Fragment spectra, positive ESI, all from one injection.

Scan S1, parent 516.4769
57.070 ... 40 <C4H9+>
71.086 ... 29 <C5H11+>
85.101 ... 20 <C6H13+>
95.086 ... 28 <C7H11+>
121.065 ... 966 <C8H9O+>
138.091 ... 470 <C8H12NO+>
516.477 ... 1000 <precursor>
Best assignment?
[M+H]+ of C34H61NO2; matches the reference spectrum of CCCCCCCCCCCCCCCCCCCCCCCCCC(=O)NCCc1ccc(O)cc1. The spectrum does not place double bonds or branches. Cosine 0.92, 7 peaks. Elutes at 1252 s.

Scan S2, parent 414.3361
108.081 ... 338 <C7H10N+>
111.044 ... 425 <C6H7O2+>
167.106 ... 97 <C10H15O2+>
181.122 ... 86 <C11H17O2+>
195.138 ... 80 <C12H19O2+>
209.153 ... 72 <C13H21O2+>
223.168 ... 82 <C14H23O2+>
237.184 ... 92 <C15H25O2+>
251.200 ... 90 <C16H27O2+>
414.336 ... 1000 <precursor>
Best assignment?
The ion is C27H44NO2+. Estimated probability 0.97. Elutes at 1259 s.

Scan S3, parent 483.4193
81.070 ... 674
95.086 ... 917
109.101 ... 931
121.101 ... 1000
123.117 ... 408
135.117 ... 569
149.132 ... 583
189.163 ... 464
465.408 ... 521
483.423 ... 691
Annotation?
Unassigned. Elutes at 1227 s.

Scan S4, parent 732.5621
60.045 ... 479 <C2H6NO+>
95.086 ... 83 <C7H11+>
133.101 ... 81 <C10H13+>
245.225 ... 72 <C18H29+>
262.252 ... 332 <C18H32N+>
280.263 ... 279 <C18H34NO+>
298.274 ... 135 <C18H36NO2+>
534.484 ... 106
552.498 ... 414 <C34H66NO4+>
570.508 ... 1000 <C34H68NO5+>
What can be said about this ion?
C40H78NO10+; most likely C40H77NO10 as [M+H]+. No structure assigned. Estimated probability 0.97. Elutes at 1187 s.

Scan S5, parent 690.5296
71.086 ... 214 <C5H11+>
83.086 ... 203 <C6H11+>
95.086 ... 290 <C7H11+>
109.101 ... 236 <C8H13+>
147.044 ... 541 <C9H7O2+>
235.205 ... 285 <C16H27O+>
239.236 ... 986 <C16H31O+>
253.216 ... 324 <C16H29O2+>
491.445 ... 1000 <C32H59O3+>
509.455 ... 432 <C32H61O4+>
Which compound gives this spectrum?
C41H72NO7+; most likely C41H68O7 as [M+NH4]+. No structure assigned. Estimated probability 0.98. Elutes at 1172 s.

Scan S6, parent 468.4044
67.958 ... 65
81.070 ... 660 <C6H9+>
95.086 ... 85 <C7H11+>
101.060 ... 44 <C5H9O2+>
135.117 ... 185 <C10H15+>
149.132 ... 116 <C11H17+>
159.116 ... 105 <C12H15+>
177.127 ... 628 <C12H17O+>
195.138 ... 1000 <C12H19O2+>
451.377 ... 152 <C28H51O4+ loss of NH3>
What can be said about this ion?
C28H54NO4+; most likely C28H50O4 as [M+NH4]+. No structure assigned. Estimated probability 0.91. Elutes at 1265 s.

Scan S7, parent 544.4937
57.071 ... 178 <C4H9+>
71.086 ... 188 <C5H11+>
81.070 ... 187 <C6H9+>
95.086 ... 176 <C7H11+>
121.065 ... 254 <C8H9O+>
235.205 ... 183 <C16H27O+>
239.236 ... 712 <C16H31O+>
253.215 ... 313 <C16H29O2+>
491.445 ... 1000 <C32H59O3+ loss of 2 H2O + NH3>
509.459 ... 188
Best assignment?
C32H66NO5+; most likely C32H62O5 as [M+NH4]+. No structure assigned. Estimated probability 0.98. Elutes at 1296 s.

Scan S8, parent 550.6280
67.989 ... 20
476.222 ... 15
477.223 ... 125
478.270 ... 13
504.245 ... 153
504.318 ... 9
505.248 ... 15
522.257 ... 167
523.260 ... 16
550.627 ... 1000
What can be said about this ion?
No annotation. Elutes at 1189 s.

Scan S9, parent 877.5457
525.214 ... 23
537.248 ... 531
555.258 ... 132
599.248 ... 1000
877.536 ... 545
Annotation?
Unassigned. Elutes at 1239 s.

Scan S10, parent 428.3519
67.890 ... 44
69.070 ... 47 <C5H9+>
111.044 ... 311 <C6H7O2+>
122.096 ... 460 <C8H12N+>
167.106 ... 70 <C10H15O2+>
181.122 ... 60 <C11H17O2+>
195.138 ... 56 <C12H19O2+>
237.185 ... 48 <C15H25O2+>
251.201 ... 55 <C16H27O2+>
428.351 ... 1000 <precursor>
Which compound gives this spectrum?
C28H46NO2+; most likely C28H45NO2 as [M+H]+. No structure assigned. Estimated probability 0.75. Elutes at 1289 s.

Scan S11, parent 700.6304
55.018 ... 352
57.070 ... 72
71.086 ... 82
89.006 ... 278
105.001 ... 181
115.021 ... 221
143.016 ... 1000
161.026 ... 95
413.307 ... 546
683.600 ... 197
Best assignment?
Unknown. Elutes at 1271 s.

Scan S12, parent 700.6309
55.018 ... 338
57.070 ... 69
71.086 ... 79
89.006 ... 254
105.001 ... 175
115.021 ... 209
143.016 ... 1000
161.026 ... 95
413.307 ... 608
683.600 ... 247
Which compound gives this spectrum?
No confident match or formula. Elutes at 1261 s.

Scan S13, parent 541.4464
95.086 ... 121 <C7H11+>
109.101 ... 78 <C8H13+>
121.101 ... 117 <C9H13+>
135.117 ... 115 <C10H15+>
217.195 ... 122 <C16H25+>
235.205 ... 193 <C16H27O+>
253.215 ... 150 <C16H29O2+>
487.414 ... 201 <C32H55O3+ loss of 3 H2O>
505.424 ... 1000 <C32H57O4+ loss of 2 H2O>
523.438 ... 107
Identity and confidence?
C32H61O6+; most likely C32H60O6 as [M+H]+. No structure assigned. Estimated probability 0.76. Elutes at 1162 s.

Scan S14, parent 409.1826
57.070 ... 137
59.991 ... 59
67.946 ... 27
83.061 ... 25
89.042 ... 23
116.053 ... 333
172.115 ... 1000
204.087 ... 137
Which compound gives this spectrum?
Not annotated. Elutes at 1212 s.

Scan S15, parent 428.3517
67.888 ... 41
105.070 ... 102 <C8H9+>
111.044 ... 230 <C6H7O2+>
122.096 ... 230 <C8H12N+>
167.106 ... 69 <C10H15O2+>
195.137 ... 49 <C12H19O2+>
223.169 ... 47 <C14H23O2+>
251.200 ... 49 <C16H27O2+>
410.342 ... 40 <C28H44NO+ loss of H2O>
428.352 ... 1000 <precursor>
Which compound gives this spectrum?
C28H46NO2+; most likely C28H45NO2 as [M+H]+. No structure assigned. Estimated probability 0.77. Elutes at 1253 s.

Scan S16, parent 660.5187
151.075 ... 164 <C9H11O2+>
181.122 ... 858 <C11H17O2+>
301.179 ... 413 <C19H25O3+>
308.294 ... 778 <C20H38NO+>
336.206 ... 229
337.209 ... 283
353.352 ... 400
607.470 ... 178 <C40H63O4+ loss of 2 H2O + NH3>
625.481 ... 844 <C40H65O5+ loss of H2O + NH3>
643.492 ... 1000 <C40H67O6+ loss of NH3>
Which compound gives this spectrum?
The ion is C40H70NO6+. Estimated probability 0.93. Elutes at 1279 s.

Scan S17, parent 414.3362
108.081 ... 333 <C7H10N+>
111.044 ... 510 <C6H7O2+>
167.106 ... 104 <C10H15O2+>
181.121 ... 90 <C11H17O2+>
195.137 ... 80 <C12H19O2+>
209.153 ... 92 <C13H21O2+>
223.169 ... 96 <C14H23O2+>
237.184 ... 127 <C15H25O2+>
251.200 ... 98 <C16H27O2+>
414.336 ... 1000 <precursor>
Identity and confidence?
The ion is C27H44NO2+. Estimated probability 0.97. Elutes at 1228 s.

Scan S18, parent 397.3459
81.070 ... 246 <C6H9+>
95.086 ... 198 <C7H11+>
109.101 ... 148 <C8H13+>
121.101 ... 126 <C9H13+>
149.132 ... 113 <C11H17+>
161.132 ... 122 <C12H17+>
163.148 ... 115 <C12H19+>
203.179 ... 112 <C15H23+>
379.335 ... 140 <C28H43+ loss of H2O>
397.345 ... 1000 <precursor>
What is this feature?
The ion is C28H45O+. Estimated probability 0.99. Elutes at 1205 s.

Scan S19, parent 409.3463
81.070 ... 217 <C6H9+>
93.070 ... 160 <C7H9+>
95.086 ... 274 <C7H11+>
109.101 ... 186 <C8H13+>
119.086 ... 267 <C9H11+>
121.101 ... 159 <C9H13+>
149.132 ... 421 <C11H17+>
163.148 ... 175 <C12H19+>
217.195 ... 233 <C16H25+>
409.346 ... 1000 <precursor>
Best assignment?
The ion is C29H45O+. Estimated probability 1.00. Elutes at 1167 s.

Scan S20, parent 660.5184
181.122 ... 800 <C11H17O2+>
301.179 ... 451 <C19H25O3+>
308.294 ... 368 <C20H38NO+>
319.189 ... 190 <C19H27O4+>
347.184 ... 215
403.354 ... 103
445.365 ... 118
607.471 ... 154 <C40H63O4+ loss of 2 H2O + NH3>
625.482 ... 1000 <C40H65O5+ loss of H2O + NH3>
643.492 ... 891 <C40H67O6+ loss of NH3>
Best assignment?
The ion is C40H70NO6+. Estimated probability 0.93. Elutes at 1184 s.

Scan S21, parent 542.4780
57.070 ... 67 <C4H9+>
71.086 ... 68 <C5H11+>
81.070 ... 61 <C6H9+>
83.086 ... 55 <C6H11+>
95.086 ... 105 <C7H11+>
109.101 ... 84 <C8H13+>
239.236 ... 135 <C16H31O+>
251.200 ... 303 <C16H27O2+>
269.210 ... 1000 <C16H29O3+>
507.439 ... 81 <C32H59O4+ loss of H2O + NH3>
Identity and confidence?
C32H64NO5+; most likely C32H60O5 as [M+NH4]+. No structure assigned. Estimated probability 0.99. Elutes at 1303 s.

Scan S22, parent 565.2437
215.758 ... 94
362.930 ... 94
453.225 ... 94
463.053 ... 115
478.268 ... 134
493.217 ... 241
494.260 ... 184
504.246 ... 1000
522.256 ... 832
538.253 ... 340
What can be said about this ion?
Not annotated. Elutes at 1198 s.

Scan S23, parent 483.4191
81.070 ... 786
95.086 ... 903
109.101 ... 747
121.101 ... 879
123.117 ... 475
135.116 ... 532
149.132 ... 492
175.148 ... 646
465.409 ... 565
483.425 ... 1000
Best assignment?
Unknown. Elutes at 1244 s.

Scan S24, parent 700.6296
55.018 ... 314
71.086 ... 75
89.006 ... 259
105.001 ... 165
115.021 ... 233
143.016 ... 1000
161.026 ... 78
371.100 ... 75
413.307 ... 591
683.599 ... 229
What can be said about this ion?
No confident match or formula. Elutes at 1172 s.

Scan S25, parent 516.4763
57.070 ... 25 <C4H9+>
71.086 ... 30 <C5H11+>
81.070 ... 30 <C6H9+>
95.086 ... 17 <C7H11+>
109.101 ... 23 <C8H13+>
121.065 ... 834 <C8H9O+>
138.091 ... 434 <C8H12NO+>
516.477 ... 1000 <precursor>
Best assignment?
C34H61NO2, [M+H]+, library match (level 2). SMILES CCCCCCCCCCCCCCCCCCCCCCCCCC(=O)NCCc1ccc(O)cc1 The spectrum does not place double bonds or branches. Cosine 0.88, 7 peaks. Elutes at 1286 s.

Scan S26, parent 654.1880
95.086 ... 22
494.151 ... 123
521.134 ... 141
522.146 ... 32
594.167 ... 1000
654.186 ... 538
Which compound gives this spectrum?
No annotation. Elutes at 1185 s.

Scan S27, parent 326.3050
57.070 ... 23 <C4H9+>
71.086 ... 24 <C5H11+>
81.070 ... 13
83.086 ... 13
85.101 ... 17
88.076 ... 567 <C4H10NO+>
95.086 ... 21
284.294 ... 12
285.297 ... 102
326.305 ... 1000 <precursor>
Best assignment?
The ion is C20H40NO2+. Estimated probability 1.00. Elutes at 1219 s.

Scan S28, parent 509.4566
57.070 ... 329 <C4H9+>
71.086 ... 296 <C5H11+>
81.070 ... 259 <C6H9+>
83.086 ... 246 <C6H11+>
95.086 ... 416 <C7H11+>
109.101 ... 244 <C8H13+>
235.205 ... 284 <C16H27O+>
239.236 ... 1000 <C16H31O+>
253.215 ... 232 <C16H29O2+>
491.445 ... 422 <C32H59O3+ loss of H2O>
Which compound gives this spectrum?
The ion is C32H61O4+. Estimated probability 0.98. Elutes at 1285 s.

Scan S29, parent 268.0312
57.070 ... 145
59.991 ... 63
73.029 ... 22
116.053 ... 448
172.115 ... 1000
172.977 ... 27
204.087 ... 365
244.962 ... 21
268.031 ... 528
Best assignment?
No annotation. Elutes at 1292 s.

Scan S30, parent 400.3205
94.065 ... 238 <C6H8N+>
111.044 ... 610 <C6H7O2+>
167.106 ... 153 <C10H15O2+>
181.122 ... 139 <C11H17O2+>
195.138 ... 130 <C12H19O2+>
209.153 ... 132 <C13H21O2+>
223.169 ... 124 <C14H23O2+>
237.184 ... 132 <C15H25O2+>
251.200 ... 134 <C16H27O2+>
400.320 ... 1000 <precursor>
Which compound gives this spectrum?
Tentative composition C26H42NO2+. Estimated probability 0.59. Elutes at 1232 s.

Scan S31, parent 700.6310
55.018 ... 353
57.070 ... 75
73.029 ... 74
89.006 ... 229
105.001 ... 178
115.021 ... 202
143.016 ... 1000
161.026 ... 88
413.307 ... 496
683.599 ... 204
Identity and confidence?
No annotation. Elutes at 1249 s.

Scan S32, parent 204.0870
55.055 ... 513 <C4H7+>
57.070 ... 83 <C4H9+>
72.081 ... 144 <C4H10N+>
86.097 ... 115 <C5H12N+>
89.042 ... 514 <C4H9S+>
113.964 ... 84
118.069 ... 77 <C5H12NS+ loss of C4H6S>
128.143 ... 339 <C8H18N+ loss of CS2>
130.068 ... 130 <C6H12NS+ loss of C3H6S>
204.087 ... 1000 <precursor>
What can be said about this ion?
The ion is C9H18NS2+. Estimated probability 0.94. Elutes at 1184 s.

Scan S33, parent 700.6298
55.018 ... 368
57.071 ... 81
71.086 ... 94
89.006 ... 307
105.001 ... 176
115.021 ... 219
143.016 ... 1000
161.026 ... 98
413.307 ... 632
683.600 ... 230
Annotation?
Not annotated. Elutes at 1228 s.

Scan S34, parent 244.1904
81.070 ... 552 <C6H9+>
83.086 ... 340 <C6H11+>
95.086 ... 345 <C7H11+>
133.101 ... 405
163.148 ... 705 <C12H19+ loss of CH7NO3>
181.158 ... 543 <C12H21O+ loss of CH5NO2>
209.153 ... 1000 <C13H21O2+ loss of H2O + NH3>
226.179 ... 632 <C13H24NO2+ loss of H2O>
227.164 ... 303 <C13H23O3+ loss of NH3>
244.190 ... 314 <precursor>
What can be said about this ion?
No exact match. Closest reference: Brassylic acid, O=C(O)CCCCCCCCCCCC(=O)O ([M+H]+ 245.1747), shifted by -0.9840 (+HN -O). That gives C13H25NO3 ([M+H]+). Treat the relationship as a lead only. Elutes at 1175 s.

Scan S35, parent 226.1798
67.055 ... 244 <C5H7+>
81.070 ... 690 <C6H9+>
95.086 ... 645 <C7H11+>
107.086 ... 457 <C8H11+>
131.085 ... 277 <C10H11+ loss of C3H13NO2>
163.148 ... 384 <C12H19+ loss of CH5NO2>
173.132 ... 1000 <C13H17+ loss of 2 H2O + NH3>
191.142 ... 341 <C13H19O+ loss of H2O + NH3>
209.153 ... 448 <C13H21O2+ loss of NH3>
226.180 ... 858 <precursor>
Identity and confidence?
The ion is C13H24NO2+. Estimated probability 1.00. Elutes at 1172 s.

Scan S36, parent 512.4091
70.065 ... 42 <C4H8N+>
86.060 ... 35 <C4H8NO+>
98.060 ... 609 <C5H8NO+>
165.091 ... 291 <C10H13O2+>
203.106 ... 126 <C13H15O2+>
205.123 ... 24 <C13H17O2+>
217.122 ... 25 <C14H17O2+>
234.112 ... 77 <C13H16NO3+>
427.356 ... 117 <C29H47O2+ loss of C4H7NO>
512.409 ... 1000 <precursor>
Best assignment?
The ion is C33H54NO3+. Estimated probability 0.92. Elutes at 1177 s.

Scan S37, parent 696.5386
245.226 ... 33
250.252 ... 73 <C17H32N+>
262.252 ... 1000 <C18H32N+>
272.257 ... 36
280.263 ... 76 <C18H34NO+>
504.478 ... 33
516.476 ... 363 <C34H62NO2+>
518.492 ... 79 <C34H64NO2+>
534.487 ... 102 <C34H64NO3+>
696.539 ... 620 <precursor>
Best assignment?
The ion is C40H74NO8+. Estimated probability 1.00. Elutes at 1270 s.

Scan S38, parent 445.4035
69.070 ... 80 <C5H9+>
81.070 ... 70 <C6H9+>
85.065 ... 80 <C5H9O+>
95.086 ... 149 <C7H11+>
109.101 ... 113 <C8H13+>
111.117 ... 77 <C8H15+>
123.117 ... 76 <C9H15+>
163.148 ... 61 <C12H19+>
213.184 ... 76 <C13H25O2+>
445.405 ... 1000 <precursor>
Annotation?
The ion is C30H53O2+. Estimated probability 1.00. Elutes at 1237 s.

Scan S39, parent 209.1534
67.055 ... 201 <C5H7+>
81.070 ... 519 <C6H9+>
93.070 ... 154 <C7H9+>
95.086 ... 520 <C7H11+>
107.086 ... 197 <C8H11+>
149.132 ... 175 <C11H17+ loss of C2H4O2>
163.148 ... 136 <C12H19+ loss of CH2O2>
173.132 ... 421 <C13H17+ loss of 2 H2O>
191.143 ... 220 <C13H19O+ loss of H2O>
209.153 ... 1000 <precursor>
Best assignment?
The ion is C13H21O2+. Estimated probability 1.00. Elutes at 1173 s.

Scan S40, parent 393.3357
57.070 ... 151 <C4H9+>
71.086 ... 169 <C5H11+>
85.101 ... 122 <C6H13+>
127.039 ... 597 <C6H7O3+>
183.101 ... 95 <C10H15O3+>
197.116 ... 101 <C11H17O3+>
211.131 ... 88
253.178 ... 99
267.194 ... 110 <C16H27O3+>
393.336 ... 1000 <precursor>
Which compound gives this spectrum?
The ion is C25H45O3+. Estimated probability 0.99. Elutes at 1226 s.

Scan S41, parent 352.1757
55.055 ... 41 <C4H7+>
69.070 ... 148 <C5H9+>
71.086 ... 31
83.086 ... 84 <C6H11+>
97.101 ... 108 <C7H13+>
111.117 ... 76 <C8H15+>
167.993 ... 781 <C7H6NS2+>
329.322 ... 42
334.165 ... 1000 <C19H28NS2+ loss of H2O>
352.176 ... 396 <precursor>
Which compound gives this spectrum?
C19H30NOS2+; most likely C19H29NOS2 as [M+H]+. No structure assigned. Estimated probability 0.95. Elutes at 1162 s.
Ranked candidates for C19H29NOS2 [M+H]+: 1-(1,3-benzothiazol-2-ylsulfanyl)dodecan-2-ol, CCCCCCCCCCC(O)CSc1nc2ccccc2s1 47%; CCCCCCCCCC(C)(O)CSc1nc2ccccc2s1 (in silico) 3%; other 50%

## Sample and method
Sample origin: Solanum argenteum
Mass spectrometer: Q Exactive Plus
Preparation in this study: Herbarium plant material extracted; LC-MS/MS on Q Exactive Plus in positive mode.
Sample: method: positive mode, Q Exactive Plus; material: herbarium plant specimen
Data set: RFA Herbarium Solanum samples 2018
